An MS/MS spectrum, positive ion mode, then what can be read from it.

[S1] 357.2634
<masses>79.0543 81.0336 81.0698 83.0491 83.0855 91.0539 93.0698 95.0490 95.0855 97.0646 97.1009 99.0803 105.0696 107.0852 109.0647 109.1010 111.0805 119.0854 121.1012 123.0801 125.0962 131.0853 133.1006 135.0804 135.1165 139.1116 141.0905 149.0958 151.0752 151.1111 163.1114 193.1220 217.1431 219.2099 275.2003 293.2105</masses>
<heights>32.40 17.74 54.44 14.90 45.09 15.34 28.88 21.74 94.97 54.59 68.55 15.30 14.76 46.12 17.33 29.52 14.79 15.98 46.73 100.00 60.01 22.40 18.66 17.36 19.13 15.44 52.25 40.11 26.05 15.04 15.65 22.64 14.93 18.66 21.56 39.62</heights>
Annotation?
C20H37O5+; most likely C20H36O5 as [M+H]+. No structure assigned. Eluted at 5.4 min.
Peak assignments: 79.0543: C6H7+ | 81.0336: C5H5O+ | 81.0698: C6H9+ | 83.0491: C5H7O+ | 83.0855: C6H11+ | 91.0539: C7H7+ | 93.0698: C7H9+ | 95.0490: C6H7O+ | 95.0855: C7H11+ | 97.0646: C6H9O+ | 97.1009: C7H13+ | 99.0803: C6H11O+ | 105.0696: C8H9+ | 107.0852: C8H11+ | 109.0647: C7H9O+ | 109.1010: C8H13+ | 111.0805: C7H11O+ | 119.0854: C9H11+ | 131.0853: C10H11+ | 133.1006: C10H13+ | 135.1165: C10H15+ | 139.1116: C9H15O+ | 141.0905: C8H13O2+ | 149.0958: C10H13O+ | 151.0752: C9H11O2+ | 151.1111: C10H15O+ | 163.1114: C11H15O+ | 193.1220: C12H17O2+ | 217.1431: C11H21O4+ | 219.2099: C16H27+ | 275.2003: C18H27O2+ (loss of C2H10O3) | 293.2105: C18H29O3+ (loss of C2H8O2)

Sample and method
Organism listed for the study: Homo sapiens
Instrument: Q Exactive
Study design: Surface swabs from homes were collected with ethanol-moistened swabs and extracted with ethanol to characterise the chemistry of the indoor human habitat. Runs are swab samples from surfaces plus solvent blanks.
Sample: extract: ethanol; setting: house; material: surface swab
Project: Homechem LCMS data
Keywords: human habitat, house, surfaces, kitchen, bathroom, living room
